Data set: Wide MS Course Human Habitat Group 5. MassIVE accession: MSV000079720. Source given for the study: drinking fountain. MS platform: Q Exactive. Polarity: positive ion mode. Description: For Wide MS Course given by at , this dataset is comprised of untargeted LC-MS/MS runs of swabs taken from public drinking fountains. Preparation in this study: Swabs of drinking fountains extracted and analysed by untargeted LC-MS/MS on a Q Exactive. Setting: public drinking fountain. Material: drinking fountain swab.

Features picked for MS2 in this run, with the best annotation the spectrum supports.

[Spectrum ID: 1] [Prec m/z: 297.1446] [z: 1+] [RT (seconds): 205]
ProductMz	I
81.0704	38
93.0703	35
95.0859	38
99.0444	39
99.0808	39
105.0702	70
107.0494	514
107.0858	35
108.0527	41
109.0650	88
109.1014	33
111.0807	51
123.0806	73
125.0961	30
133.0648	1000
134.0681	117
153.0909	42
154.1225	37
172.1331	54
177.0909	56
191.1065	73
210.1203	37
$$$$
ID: C14H21N2O5+ fits the precursor and fragments; [M+H]+ of C14H20N2O5. Structure not assigned.
Peaks:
  m/z 105.0702 C8H9+
  m/z 107.0494 C7H7O+
  m/z 109.0650 C7H9O+
  m/z 111.0807 C7H11O+
  m/z 133.0648 C9H9O+
  m/z 153.0909 C9H13O2+
  m/z 172.1331 C9H18NO2+
  m/z 177.0909 C11H13O2+
  m/z 191.1065 C12H15O2+

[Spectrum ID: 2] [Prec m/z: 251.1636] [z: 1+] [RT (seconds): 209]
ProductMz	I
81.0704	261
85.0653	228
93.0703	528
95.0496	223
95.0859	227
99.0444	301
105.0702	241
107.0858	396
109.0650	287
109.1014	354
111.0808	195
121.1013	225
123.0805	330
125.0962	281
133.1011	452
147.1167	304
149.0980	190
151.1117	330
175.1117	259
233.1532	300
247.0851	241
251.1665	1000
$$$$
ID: Not annotated.

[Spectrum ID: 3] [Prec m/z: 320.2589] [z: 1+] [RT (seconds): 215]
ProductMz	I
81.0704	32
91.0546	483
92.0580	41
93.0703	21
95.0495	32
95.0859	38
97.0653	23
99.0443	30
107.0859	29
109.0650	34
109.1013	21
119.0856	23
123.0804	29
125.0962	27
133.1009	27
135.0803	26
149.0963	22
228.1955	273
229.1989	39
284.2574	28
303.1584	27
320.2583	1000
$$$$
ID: C20H34NO2+; most likely C20H34NO2 as [M]+. No structure assigned. Estimated probability 0.92.
Peaks:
  m/z 81.0704 C6H9+
  m/z 91.0546 C7H7+
  m/z 93.0703 C7H9+
  m/z 95.0495 C6H7O+
  m/z 95.0859 C7H11+
  m/z 97.0653 C6H9O+
  m/z 99.0443 C5H7O2+
  m/z 107.0859 C8H11+
  m/z 109.0650 C7H9O+
  m/z 109.1013 C8H13+
  m/z 119.0856 C9H11+
  m/z 133.1009 C10H13+
  m/z 228.1955 C13H26NO2+ (C7H8 lost)
  m/z 320.2583 C20H34NO2+ precursor
Candidates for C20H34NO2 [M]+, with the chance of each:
  C[N+](C)(CCCCCCCCCCC(=O)O)Cc1ccccc1 (in silico) (21%)
  not listed (79%)

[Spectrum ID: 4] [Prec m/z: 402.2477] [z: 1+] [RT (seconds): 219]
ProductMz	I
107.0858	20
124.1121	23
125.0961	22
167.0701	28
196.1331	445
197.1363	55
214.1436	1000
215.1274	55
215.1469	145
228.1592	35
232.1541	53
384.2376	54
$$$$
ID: C20H36NO7+; most likely C20H35NO7 as [M+H]+. No structure assigned. Estimated probability 0.91.
Peaks:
  m/z 196.1331 C11H18NO2+
  m/z 214.1436 C11H20NO3+
  m/z 215.1274 C11H19O4+
  m/z 232.1541 C11H22NO4+
  m/z 384.2376 C20H34NO6+ (H2O lost)
Candidates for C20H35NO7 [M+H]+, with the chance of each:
  O=C(O)CCCCCCCC(=O)NCCOC(=O)CCCCCCCC(=O)O (in silico) (14%)
  not listed (86%)

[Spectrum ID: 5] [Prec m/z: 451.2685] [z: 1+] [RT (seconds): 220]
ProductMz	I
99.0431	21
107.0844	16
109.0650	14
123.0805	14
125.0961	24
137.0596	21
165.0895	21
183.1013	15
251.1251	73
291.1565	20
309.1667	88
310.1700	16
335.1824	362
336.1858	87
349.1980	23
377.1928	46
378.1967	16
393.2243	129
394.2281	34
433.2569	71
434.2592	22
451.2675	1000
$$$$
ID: Unassigned.

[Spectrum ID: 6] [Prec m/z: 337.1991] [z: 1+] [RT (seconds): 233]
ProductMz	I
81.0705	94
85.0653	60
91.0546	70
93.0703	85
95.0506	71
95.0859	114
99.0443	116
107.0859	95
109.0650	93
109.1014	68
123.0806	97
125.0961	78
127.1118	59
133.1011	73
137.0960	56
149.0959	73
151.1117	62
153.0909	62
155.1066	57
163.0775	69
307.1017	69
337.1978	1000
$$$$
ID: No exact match. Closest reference: FA 18:3;O2 ([M+H-H2O]+ 293.2111), shifted by +43.9898 (+CO2). That gives C19H29O5+. The scaffold is a hypothesis.
Peaks:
  m/z 81.0705 C6H9+
  m/z 85.0653 C5H9O+
  m/z 91.0546 C7H7+
  m/z 93.0703 C7H9+
  m/z 95.0859 C7H11+
  m/z 99.0443 C5H7O2+
  m/z 107.0859 C8H11+
  m/z 109.0650 C7H9O+
  m/z 109.1014 C8H13+
  m/z 133.1011 C10H13+
  m/z 137.0960 C9H13O+
  m/z 151.1117 C10H15O+
  m/z 153.0909 C9H13O2+
  m/z 337.1978 C19H29O5+ precursor

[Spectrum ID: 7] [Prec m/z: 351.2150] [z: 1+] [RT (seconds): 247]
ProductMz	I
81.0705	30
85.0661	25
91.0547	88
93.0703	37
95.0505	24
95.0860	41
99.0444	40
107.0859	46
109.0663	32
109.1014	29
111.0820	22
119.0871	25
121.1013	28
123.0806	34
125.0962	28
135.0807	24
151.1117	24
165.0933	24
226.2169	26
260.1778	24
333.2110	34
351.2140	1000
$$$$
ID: No annotation.

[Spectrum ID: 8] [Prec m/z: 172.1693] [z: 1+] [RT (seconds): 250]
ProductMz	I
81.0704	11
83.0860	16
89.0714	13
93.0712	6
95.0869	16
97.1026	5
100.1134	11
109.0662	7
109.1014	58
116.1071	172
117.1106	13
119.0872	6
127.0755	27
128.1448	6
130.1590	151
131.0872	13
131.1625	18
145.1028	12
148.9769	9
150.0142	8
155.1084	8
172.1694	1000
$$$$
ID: C10H22NO+; most likely C10H21NO as [M+H]+. No structure assigned. Estimated probability 0.98.
Peaks:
  m/z 81.0704 C6H9+ (C4H13NO lost)
  m/z 83.0860 C6H11+ (C4H11NO lost)
  m/z 109.1014 C8H13+ (C2H9NO lost)
  m/z 116.1071 C6H14NO+ (C4H8 lost)
  m/z 130.1590 C8H20N+ (C2H2O lost)
  m/z 172.1694 C10H22NO+ precursor

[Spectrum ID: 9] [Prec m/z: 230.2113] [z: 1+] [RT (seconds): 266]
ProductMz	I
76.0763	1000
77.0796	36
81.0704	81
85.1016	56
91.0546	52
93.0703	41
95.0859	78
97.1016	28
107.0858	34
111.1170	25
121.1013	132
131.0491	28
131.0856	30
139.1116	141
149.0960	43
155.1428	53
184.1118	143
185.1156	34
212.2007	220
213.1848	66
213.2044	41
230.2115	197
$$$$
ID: C13H28NO2+; most likely C13H27NO2 as [M+H]+. No structure assigned. Class: Fatty Acyls. Estimated probability 0.99.
Peaks:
  m/z 76.0763 C3H10NO+
  m/z 81.0704 C6H9+
  m/z 85.1016 C6H13+
  m/z 91.0546 C7H7+
  m/z 93.0703 C7H9+
  m/z 95.0859 C7H11+
  m/z 155.1428 C10H19O+ (C3H9NO lost)
  m/z 212.2007 C13H26NO+ (H2O lost)
  m/z 213.1848 C13H25O2+ (NH3 lost)
  m/z 230.2115 C13H28NO2+ precursor
Candidates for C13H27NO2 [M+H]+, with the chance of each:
  N-(2-hydroxypropyl)decanamide, CCCCCCCCCC(=O)NCC(C)O (38%)
  not listed (62%)

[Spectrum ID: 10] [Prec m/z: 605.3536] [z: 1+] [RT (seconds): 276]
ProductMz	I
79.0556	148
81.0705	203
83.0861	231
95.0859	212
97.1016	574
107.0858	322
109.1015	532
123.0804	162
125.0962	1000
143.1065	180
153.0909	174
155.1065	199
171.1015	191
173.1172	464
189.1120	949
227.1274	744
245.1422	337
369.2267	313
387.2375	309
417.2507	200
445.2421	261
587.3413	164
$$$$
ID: Ion formula probably C30H53O12+. Estimated probability 0.51.
Peaks:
  m/z 81.0705 C6H9+
  m/z 83.0861 C6H11+
  m/z 95.0859 C7H11+
  m/z 97.1016 C7H13+
  m/z 107.0858 C8H11+
  m/z 109.1015 C8H13+
  m/z 143.1065 C8H15O2+
  m/z 153.0909 C9H13O2+
  m/z 155.1065 C9H15O2+
  m/z 171.1015 C9H15O3+
  m/z 173.1172 C9H17O3+
  m/z 189.1120 C9H17O4+
  m/z 227.1274 C12H19O4+
  m/z 369.2267 C20H33O6+
  m/z 387.2375 C20H35O7+
  m/z 445.2421 C22H37O9+
  m/z 587.3413 C30H51O11+ (H2O lost)

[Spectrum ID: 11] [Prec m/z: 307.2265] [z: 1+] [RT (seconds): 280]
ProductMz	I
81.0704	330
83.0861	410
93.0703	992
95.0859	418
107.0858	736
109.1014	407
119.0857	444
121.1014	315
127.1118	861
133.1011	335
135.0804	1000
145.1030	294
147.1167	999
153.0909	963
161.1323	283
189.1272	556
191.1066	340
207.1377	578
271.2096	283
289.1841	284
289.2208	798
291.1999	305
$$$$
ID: C19H31O3+; most likely C19H30O3 as [M+H]+. No structure assigned. Estimated probability 0.80.
Peaks:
  m/z 81.0704 C6H9+
  m/z 83.0861 C6H11+
  m/z 93.0703 C7H9+
  m/z 95.0859 C7H11+
  m/z 107.0858 C8H11+
  m/z 109.1014 C8H13+
  m/z 119.0857 C9H11+
  m/z 127.1118 C8H15O+
  m/z 133.1011 C10H13+
  m/z 147.1167 C11H15+
  m/z 153.0909 C9H13O2+
  m/z 161.1323 C12H17+
  m/z 189.1272 C13H17O+
  m/z 191.1066 C12H15O2+
  m/z 207.1377 C13H19O2+

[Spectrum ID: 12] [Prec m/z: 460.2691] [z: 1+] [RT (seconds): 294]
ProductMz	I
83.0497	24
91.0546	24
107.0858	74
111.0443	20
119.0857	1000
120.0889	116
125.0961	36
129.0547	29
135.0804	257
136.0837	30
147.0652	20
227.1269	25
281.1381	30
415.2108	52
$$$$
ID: Best formula C26H34O6 as [M+NH4]+; not identified further.
Peaks:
  m/z 107.0858 C8H11+
  m/z 119.0857 C9H11+
  m/z 415.2108 C24H31O6+ (C2H7N lost)

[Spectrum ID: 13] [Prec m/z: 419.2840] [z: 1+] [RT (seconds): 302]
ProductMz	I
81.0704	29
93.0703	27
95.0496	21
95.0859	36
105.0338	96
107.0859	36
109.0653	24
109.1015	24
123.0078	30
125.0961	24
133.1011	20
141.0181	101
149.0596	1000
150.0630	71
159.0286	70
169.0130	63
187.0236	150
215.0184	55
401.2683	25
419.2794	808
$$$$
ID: No annotation.

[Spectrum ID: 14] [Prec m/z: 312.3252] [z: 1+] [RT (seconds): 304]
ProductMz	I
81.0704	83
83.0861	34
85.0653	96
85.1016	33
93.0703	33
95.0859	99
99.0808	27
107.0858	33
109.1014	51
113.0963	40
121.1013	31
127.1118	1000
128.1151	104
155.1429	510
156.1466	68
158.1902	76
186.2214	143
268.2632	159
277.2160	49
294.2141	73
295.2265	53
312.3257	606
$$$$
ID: Composition C20H42NO+; not identified further. Estimated probability 0.99.
Peaks:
  m/z 81.0704 C6H9+
  m/z 85.0653 C5H9O+
  m/z 95.0859 C7H11+
  m/z 109.1014 C8H13+
  m/z 113.0963 C7H13O+
  m/z 127.1118 C8H15O+
  m/z 155.1429 C10H19O+
  m/z 158.1902 C10H24N+
  m/z 186.2214 C12H28N+
  m/z 268.2632 C17H34NO+ (C3H8 lost)
  m/z 312.3257 C20H42NO+ precursor

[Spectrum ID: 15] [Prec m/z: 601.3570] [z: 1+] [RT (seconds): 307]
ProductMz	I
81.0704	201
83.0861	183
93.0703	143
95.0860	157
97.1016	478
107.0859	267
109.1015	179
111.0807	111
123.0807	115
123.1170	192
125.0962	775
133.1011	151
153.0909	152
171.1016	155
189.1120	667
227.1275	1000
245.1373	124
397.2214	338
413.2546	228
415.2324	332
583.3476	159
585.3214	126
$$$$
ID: Composition C31H53O11+; not identified further. Another ion of the same compound would help confirm this. Estimated probability 0.92.
Peaks:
  m/z 81.0704 C6H9+
  m/z 83.0861 C6H11+
  m/z 93.0703 C7H9+
  m/z 95.0860 C7H11+
  m/z 97.1016 C7H13+
  m/z 107.0859 C8H11+
  m/z 109.1015 C8H13+
  m/z 111.0807 C7H11O+
  m/z 123.1170 C9H15+
  m/z 133.1011 C10H13+
  m/z 153.0909 C9H13O2+
  m/z 171.1016 C9H15O3+
  m/z 189.1120 C9H17O4+
  m/z 227.1275 C12H19O4+
  m/z 397.2214 C21H33O7+
  m/z 413.2546 C22H37O7+
  m/z 415.2324 C21H35O8+
  m/z 583.3476 C31H51O10+ (H2O lost)

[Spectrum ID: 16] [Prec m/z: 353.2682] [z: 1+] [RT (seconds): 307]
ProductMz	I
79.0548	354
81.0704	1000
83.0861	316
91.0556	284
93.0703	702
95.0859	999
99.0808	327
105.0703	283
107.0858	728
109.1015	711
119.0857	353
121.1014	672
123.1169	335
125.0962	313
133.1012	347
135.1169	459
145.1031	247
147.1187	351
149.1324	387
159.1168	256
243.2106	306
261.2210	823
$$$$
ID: C21H37O4+; most likely C21H36O4 as [M+H]+. No structure assigned. Class: Fatty Acyls. Estimated probability 0.95.
Peaks:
  m/z 79.0548 C6H7+
  m/z 81.0704 C6H9+
  m/z 83.0861 C6H11+
  m/z 93.0703 C7H9+
  m/z 95.0859 C7H11+
  m/z 99.0808 C6H11O+
  m/z 105.0703 C8H9+
  m/z 107.0858 C8H11+
  m/z 109.1015 C8H13+
  m/z 119.0857 C9H11+
  m/z 123.1169 C9H15+
  m/z 133.1012 C10H13+
  m/z 135.1169 C10H15+
  m/z 149.1324 C11H17+
  m/z 159.1168 C12H15+
  m/z 243.2106 C18H27+
  m/z 261.2210 C18H29O+ (C3H8O3 lost)

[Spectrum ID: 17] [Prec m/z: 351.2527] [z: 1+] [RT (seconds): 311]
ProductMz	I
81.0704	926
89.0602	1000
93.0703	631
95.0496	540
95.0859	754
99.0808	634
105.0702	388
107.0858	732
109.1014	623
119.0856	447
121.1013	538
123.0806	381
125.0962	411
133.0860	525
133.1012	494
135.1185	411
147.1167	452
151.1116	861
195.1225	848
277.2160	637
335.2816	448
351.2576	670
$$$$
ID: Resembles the [M+H]+ spectrum of FA 18:3;O (m/z 295.2268); the precursor differs by +C3H4O. That gives C21H34O4 ([M+H]+). Treat the relationship as a lead only.
Peaks:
  m/z 81.0704 C6H9+
  m/z 93.0703 C7H9+
  m/z 95.0496 C6H7O+
  m/z 95.0859 C7H11+
  m/z 99.0808 C6H11O+
  m/z 105.0702 C8H9+
  m/z 107.0858 C8H11+
  m/z 109.1014 C8H13+
  m/z 119.0856 C9H11+
  m/z 133.1012 C10H13+
  m/z 147.1167 C11H15+
  m/z 151.1116 C10H15O+
  m/z 277.2160 C18H29O2+ (C3H6O2 lost)

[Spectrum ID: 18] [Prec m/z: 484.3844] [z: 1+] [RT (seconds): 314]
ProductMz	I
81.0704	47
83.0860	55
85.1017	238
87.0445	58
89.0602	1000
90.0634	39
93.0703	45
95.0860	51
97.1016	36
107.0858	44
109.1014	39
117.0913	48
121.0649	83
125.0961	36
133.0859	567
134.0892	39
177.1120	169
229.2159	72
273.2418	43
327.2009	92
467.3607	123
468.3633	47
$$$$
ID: C24H54NO8+; most likely C24H50O8 as [M+NH4]+. No structure assigned. Class: Organooxygen compounds. Estimated probability 0.98.
Peaks:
  m/z 81.0704 C6H9+
  m/z 83.0860 C6H11+
  m/z 85.1017 C6H13+
  m/z 87.0445 C4H7O2+
  m/z 89.0602 C4H9O2+
  m/z 93.0703 C7H9+
  m/z 95.0860 C7H11+
  m/z 107.0858 C8H11+
  m/z 117.0913 C6H13O2+
  m/z 121.0649 C8H9O+
  m/z 133.0859 C6H13O3+
  m/z 177.1120 C8H17O4+
  m/z 229.2159 C14H29O2+
  m/z 327.2009 C14H31O8+
Candidates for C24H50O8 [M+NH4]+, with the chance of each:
  CCCCCCCCCCOCCOCCOCCOCCOCCOCCOCCO (50%)
  not listed (50%)

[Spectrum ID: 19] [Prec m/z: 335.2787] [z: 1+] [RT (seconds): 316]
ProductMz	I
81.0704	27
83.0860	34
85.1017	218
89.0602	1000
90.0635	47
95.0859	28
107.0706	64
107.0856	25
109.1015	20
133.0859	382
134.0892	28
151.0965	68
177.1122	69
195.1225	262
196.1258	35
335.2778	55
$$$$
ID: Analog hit: Tetraethyleneglycol monobutyl ether | CCCCOCCOCCOCCOCCO | [M+H]+ | delta +84.0939 | +C6H12. Formula C18H38O5, [M+H]+. Treat the relationship as a lead only.
Peaks:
  m/z 83.0860 C6H11+
  m/z 107.0706 C4H11O3+
  m/z 151.0965 C6H15O4+
  m/z 195.1225 C8H19O5+
  m/z 335.2778 C18H39O5+ precursor

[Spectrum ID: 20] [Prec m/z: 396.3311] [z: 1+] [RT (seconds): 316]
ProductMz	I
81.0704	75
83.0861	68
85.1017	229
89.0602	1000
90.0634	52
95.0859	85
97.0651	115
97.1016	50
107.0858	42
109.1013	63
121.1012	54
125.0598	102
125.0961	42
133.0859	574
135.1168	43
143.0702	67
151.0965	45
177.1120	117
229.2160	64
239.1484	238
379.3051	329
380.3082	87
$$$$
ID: C20H46NO6+; most likely C20H42O6 as [M+NH4]+. No structure assigned. Class: Organooxygen compounds. Estimated probability 0.94.
Peaks:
  m/z 81.0704 C6H9+
  m/z 83.0861 C6H11+
  m/z 85.1017 C6H13+
  m/z 89.0602 C4H9O2+
  m/z 95.0859 C7H11+
  m/z 97.0651 C6H9O+
  m/z 97.1016 C7H13+
  m/z 107.0858 C8H11+
  m/z 109.1013 C8H13+
  m/z 125.0598 C7H9O2+
  m/z 133.0859 C6H13O3+
  m/z 135.1168 C10H15+
  m/z 143.0702 C7H11O3+
  m/z 151.0965 C6H15O4+
  m/z 177.1120 C8H17O4+
  m/z 239.1484 C10H23O6+
  m/z 379.3051 C20H43O6+ (NH3 lost)
Candidates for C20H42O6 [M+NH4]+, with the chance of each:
  2-[2-[2-[2-(2-decoxyethoxy)ethoxy]ethoxy]ethoxy]ethanol, CCCCCCCCCCOCCOCCOCCOCCOCCO (52%)
  CCCCC(C)CCCCOCCOCCOCCOCCOCCO (6%)
  CCCCCCC(C)CCOCCOCCOCCOCCOCCO (5%)
  CC(C)CCCCCCCOCCOCCOCCOCCOCCO (4%)
  CCCCCC(C)CCCOCCOCCOCCOCCOCCO (4%)
  not listed (29%)

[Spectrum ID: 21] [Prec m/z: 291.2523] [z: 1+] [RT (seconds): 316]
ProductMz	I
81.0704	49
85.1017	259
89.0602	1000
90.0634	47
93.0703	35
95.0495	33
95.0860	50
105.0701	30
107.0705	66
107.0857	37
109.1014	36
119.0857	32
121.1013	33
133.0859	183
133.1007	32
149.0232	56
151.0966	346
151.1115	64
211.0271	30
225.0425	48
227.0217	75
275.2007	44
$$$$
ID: C16H35O4+; most likely C16H34O4 as [M+H]+. No structure assigned. Class: Organooxygen compounds. Estimated probability 0.94.
Peaks:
  m/z 81.0704 C6H9+
  m/z 85.1017 C6H13+
  m/z 95.0860 C7H11+
  m/z 107.0705 C4H11O3+
  m/z 151.0966 C6H15O4+
  m/z 151.1115 C10H15O+
Candidates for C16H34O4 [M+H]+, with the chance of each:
  2-[2-(2-decoxyethoxy)ethoxy]ethanol, CCCCCCCCCCOCCOCCOCCO (30%)
  2-[2-[2-(8-methylnonoxy)ethoxy]ethoxy]ethanol, CC(C)CCCCCCCOCCOCCOCCO (16%)
  2-[2-[2-(7-methylnonoxy)ethoxy]ethoxy]ethanol, CCC(C)CCCCCCOCCOCCOCCO (6%)
  2-[2-[2-(3-methylnonoxy)ethoxy]ethoxy]ethanol, CCCCCCC(C)CCOCCOCCOCCO (6%)
  not listed (42%)

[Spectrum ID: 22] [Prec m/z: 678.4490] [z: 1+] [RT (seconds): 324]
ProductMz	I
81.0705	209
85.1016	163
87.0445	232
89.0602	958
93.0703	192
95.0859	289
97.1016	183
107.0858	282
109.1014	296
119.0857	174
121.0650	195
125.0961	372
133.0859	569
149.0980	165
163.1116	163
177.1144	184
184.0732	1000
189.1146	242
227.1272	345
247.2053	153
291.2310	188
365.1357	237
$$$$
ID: Level 3: PC O-30:7 | C38H64NO7P | [M+H]+.
Peaks:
  m/z 81.0705 C6H9+
  m/z 85.1016 C6H13+
  m/z 87.0445 C4H7O2+
  m/z 93.0703 C7H9+
  m/z 95.0859 C7H11+
  m/z 97.1016 C7H13+
  m/z 107.0858 C8H11+
  m/z 109.1014 C8H13+
  m/z 119.0857 C9H11+
  m/z 121.0650 C8H9O+
  m/z 163.1116 C11H15O+
  m/z 184.0732 C5H15NO4P+
  m/z 189.1146 C12H15NO+•
  m/z 227.1272 C12H19O4+
  m/z 247.2053 C17H27O+
  m/z 291.2310 C19H31O2+

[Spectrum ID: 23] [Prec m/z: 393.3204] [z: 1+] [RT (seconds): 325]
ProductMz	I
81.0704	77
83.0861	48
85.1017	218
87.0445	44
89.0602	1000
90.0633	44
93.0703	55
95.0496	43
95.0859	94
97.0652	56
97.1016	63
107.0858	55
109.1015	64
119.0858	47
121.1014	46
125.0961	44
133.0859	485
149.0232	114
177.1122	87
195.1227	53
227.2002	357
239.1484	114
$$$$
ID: C21H45O6+; most likely C21H44O6 as [M+H]+. No structure assigned. Class: Organooxygen compounds. Estimated probability 0.93.
Peaks:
  m/z 81.0704 C6H9+
  m/z 83.0861 C6H11+
  m/z 85.1017 C6H13+
  m/z 87.0445 C4H7O2+
  m/z 93.0703 C7H9+
  m/z 95.0496 C6H7O+
  m/z 95.0859 C7H11+
  m/z 97.0652 C6H9O+
  m/z 97.1016 C7H13+
  m/z 107.0858 C8H11+
  m/z 109.1015 C8H13+
  m/z 119.0858 C9H11+
  m/z 195.1227 C8H19O5+
  m/z 239.1484 C10H23O6+
Candidates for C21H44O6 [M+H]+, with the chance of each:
  2-[2-[2-[2-(2-undecoxyethoxy)ethoxy]ethoxy]ethoxy]ethanol, CCCCCCCCCCCOCCOCCOCCOCCOCCO (51%)
  CCCCCCCCC(C)COCCOCCOCCOCCOCCO (4%)
  CCCCCCCC(C)CCOCCOCCOCCOCCOCCO (3%)
  CCCCCCC(C)CCCOCCOCCOCCOCCOCCO (3%)
  not listed (39%)

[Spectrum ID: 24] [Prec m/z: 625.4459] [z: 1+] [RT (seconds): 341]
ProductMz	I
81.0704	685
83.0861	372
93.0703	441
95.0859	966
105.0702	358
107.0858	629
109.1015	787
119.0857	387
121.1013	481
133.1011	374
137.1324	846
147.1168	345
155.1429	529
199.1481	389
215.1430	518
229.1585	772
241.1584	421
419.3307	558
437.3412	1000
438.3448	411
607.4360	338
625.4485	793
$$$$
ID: Formula only (level 4): C39H60O6, [M+H]+.
Peaks:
  m/z 81.0704 C6H9+
  m/z 83.0861 C6H11+
  m/z 93.0703 C7H9+
  m/z 95.0859 C7H11+
  m/z 105.0702 C8H9+
  m/z 107.0858 C8H11+
  m/z 109.1015 C8H13+
  m/z 119.0857 C9H11+
  m/z 133.1011 C10H13+
  m/z 137.1324 C10H17+
  m/z 147.1168 C11H15+
  m/z 155.1429 C10H19O+
  m/z 199.1481 C15H19+
  m/z 215.1430 C15H19O+
  m/z 229.1585 C16H21O+
  m/z 241.1584 C17H21O+
  m/z 419.3307 C30H43O+
  m/z 437.3412 C30H45O2+
  m/z 607.4360 C39H59O5+ (H2O lost)
  m/z 625.4485 C39H61O6+ precursor

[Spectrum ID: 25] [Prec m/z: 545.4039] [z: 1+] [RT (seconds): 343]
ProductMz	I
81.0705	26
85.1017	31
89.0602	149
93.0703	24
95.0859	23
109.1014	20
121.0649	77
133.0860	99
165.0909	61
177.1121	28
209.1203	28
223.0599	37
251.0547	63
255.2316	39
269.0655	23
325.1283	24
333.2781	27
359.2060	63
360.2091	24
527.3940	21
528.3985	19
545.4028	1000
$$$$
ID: Ion C30H57O8+; neutral C30H56O8, RDBE 3; structure open.
Peaks:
  m/z 81.0705 C6H9+
  m/z 85.1017 C6H13+
  m/z 93.0703 C7H9+
  m/z 95.0859 C7H11+
  m/z 109.1014 C8H13+
  m/z 121.0649 C8H9O+
  m/z 165.0909 C10H13O2+
  m/z 223.0599 C11H11O5+
  m/z 255.2316 C16H31O2+
  m/z 359.2060 C18H31O7+
  m/z 527.3940 C30H55O7+ (H2O lost)
  m/z 545.4028 C30H57O8+ precursor

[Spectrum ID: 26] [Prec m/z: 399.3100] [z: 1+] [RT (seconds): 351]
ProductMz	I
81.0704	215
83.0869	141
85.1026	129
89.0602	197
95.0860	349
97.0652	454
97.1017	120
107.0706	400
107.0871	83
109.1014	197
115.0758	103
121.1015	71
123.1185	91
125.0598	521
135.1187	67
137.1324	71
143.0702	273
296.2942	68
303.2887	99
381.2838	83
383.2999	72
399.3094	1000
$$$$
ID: Composition C23H43O5+; not identified further. Another ion of the same compound would help confirm this. Estimated probability 0.91.
Peaks:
  m/z 81.0704 C6H9+
  m/z 95.0860 C7H11+
  m/z 97.0652 C6H9O+
  m/z 97.1017 C7H13+
  m/z 107.0706 C4H11O3+
  m/z 109.1014 C8H13+
  m/z 115.0758 C6H11O2+
  m/z 125.0598 C7H9O2+
  m/z 137.1324 C10H17+
  m/z 143.0702 C7H11O3+
  m/z 303.2887 C18H39O3+ (C5H4O2 lost)
  m/z 399.3094 C23H43O5+ precursor

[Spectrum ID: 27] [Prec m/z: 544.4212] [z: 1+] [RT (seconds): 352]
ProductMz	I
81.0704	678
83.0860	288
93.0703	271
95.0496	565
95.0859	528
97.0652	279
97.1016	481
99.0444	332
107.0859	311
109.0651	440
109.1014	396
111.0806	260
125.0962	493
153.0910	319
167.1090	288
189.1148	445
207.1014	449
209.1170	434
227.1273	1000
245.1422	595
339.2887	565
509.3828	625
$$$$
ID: Composition C30H58NO7+; not identified further. Estimated probability 0.95.
Peaks:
  m/z 81.0704 C6H9+
  m/z 83.0860 C6H11+
  m/z 93.0703 C7H9+
  m/z 95.0496 C6H7O+
  m/z 95.0859 C7H11+
  m/z 97.0652 C6H9O+
  m/z 97.1016 C7H13+
  m/z 99.0444 C5H7O2+
  m/z 107.0859 C8H11+
  m/z 109.0651 C7H9O+
  m/z 109.1014 C8H13+
  m/z 111.0806 C7H11O+
  m/z 153.0910 C9H13O2+
  m/z 189.1148 C12H15NO+•
  m/z 207.1014 C12H15O3+
  m/z 209.1170 C12H17O3+
  m/z 227.1273 C12H19O4+
  m/z 339.2887 C21H39O3+
  m/z 509.3828 C30H53O6+ (H2O + NH3 lost)

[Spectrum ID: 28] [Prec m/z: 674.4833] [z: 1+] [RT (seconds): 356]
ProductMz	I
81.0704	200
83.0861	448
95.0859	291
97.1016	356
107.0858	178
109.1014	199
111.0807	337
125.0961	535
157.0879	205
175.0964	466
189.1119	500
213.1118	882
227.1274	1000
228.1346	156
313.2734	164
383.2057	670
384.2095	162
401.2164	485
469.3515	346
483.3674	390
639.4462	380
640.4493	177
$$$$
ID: Composition C36H68NO10+; not identified further. Class: Glycerolipids. Estimated probability 1.00.
Peaks:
  m/z 81.0704 C6H9+
  m/z 83.0861 C6H11+
  m/z 95.0859 C7H11+
  m/z 97.1016 C7H13+
  m/z 107.0858 C8H11+
  m/z 109.1014 C8H13+
  m/z 111.0807 C7H11O+
  m/z 157.0879 C11H11N+•
  m/z 175.0964 C8H15O4+
  m/z 189.1119 C9H17O4+
  m/z 213.1118 C11H17O4+
  m/z 227.1274 C12H19O4+
  m/z 313.2734 C19H37O3+
  m/z 401.2164 C20H33O8+
  m/z 469.3515 C27H49O6+
  m/z 483.3674 C28H51O6+
  m/z 639.4462 C36H63O9+ (H2O + NH3 lost)
